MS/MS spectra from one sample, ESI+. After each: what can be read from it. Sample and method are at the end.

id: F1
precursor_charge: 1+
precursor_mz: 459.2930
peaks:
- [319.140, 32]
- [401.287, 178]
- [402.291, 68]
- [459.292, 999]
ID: Ion formula C22H44NaO8+; adduct and structure open. Eluted at 7.6 min.

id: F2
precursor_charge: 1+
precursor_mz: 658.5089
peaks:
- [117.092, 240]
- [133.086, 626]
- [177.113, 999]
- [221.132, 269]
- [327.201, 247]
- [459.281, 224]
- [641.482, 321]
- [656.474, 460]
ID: Likely formula C33H68O11 ([M+NH4]+, ion C33H72NO11+). Likely class: Organooxygen compounds. Eluted at 8.7 min.
Assigned peaks: m/z 641.482 C33H69O11+ (NH3 lost); m/z 459.281 C20H43O11+ (C13H29N lost); m/z 327.201 C14H31O8+; m/z 221.132 C17H17+; m/z 177.113 C8H17O4+; m/z 133.086 C6H13O3+; m/z 117.092 C6H13O2+
Structure candidates for C33H68O11 [M+NH4]+, most likely first: C13-Alcohol-10-ethoxylate, CCCCCCCCCCCCCOCCOCCOCCOCCOCCOCCOCCOCCOCCOCCO, p=0.50; CC(C)CCCCCCCCCCOCCOCCOCCOCCOCCOCCOCCOCCOCCOCCO, p=0.08; CCCCCCCCCCCC(C)OCCOCCOCCOCCOCCOCCOCCOCCOCCOCCO, p=0.06; something else, p=0.36

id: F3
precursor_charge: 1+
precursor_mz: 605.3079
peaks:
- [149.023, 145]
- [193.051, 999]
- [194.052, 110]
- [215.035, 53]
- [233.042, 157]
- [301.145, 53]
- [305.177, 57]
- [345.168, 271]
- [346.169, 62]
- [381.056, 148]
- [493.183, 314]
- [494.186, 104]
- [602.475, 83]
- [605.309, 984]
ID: Likely formula C34H46O8 ([M+Na]+, ion C34H46NaO8+). Eluted at 11.0 min.
Assigned peaks: m/z 605.309 C34H46NaO8+ precursor; m/z 493.183 C26H30NaO8+ (C8H16 lost); m/z 381.056 C18H14NaO8+; m/z 305.177 C18H25O4+; m/z 301.145 C18H21O4+; m/z 215.035 C12H7O4+; m/z 193.051 C10H9O4+
Structure candidates for C34H46O8 [M+Na]+, most likely first: CCCCC(CC)COC(=O)c1ccccc1C(=O)OCCOC(=O)c1ccccc1C(=O)OCC(CC)CCCC, p=0.50; something else, p=0.50

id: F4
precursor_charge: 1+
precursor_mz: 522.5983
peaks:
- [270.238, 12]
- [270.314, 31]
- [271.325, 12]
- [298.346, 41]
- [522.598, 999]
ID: Ion formula C36H76N+; adduct and structure open. Likely class: Organonitrogen compounds. Eluted at 12.8 min.
Assigned peaks: m/z 522.598 C36H76N+ precursor; m/z 298.346 C20H44N+; m/z 270.314 C18H40N+

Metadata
Organism listed for the study: Homo sapiens
MS platform: maXis
Health: asthma
Material: child mattress dust
Title: Mattress Dust
Keywords: asthma
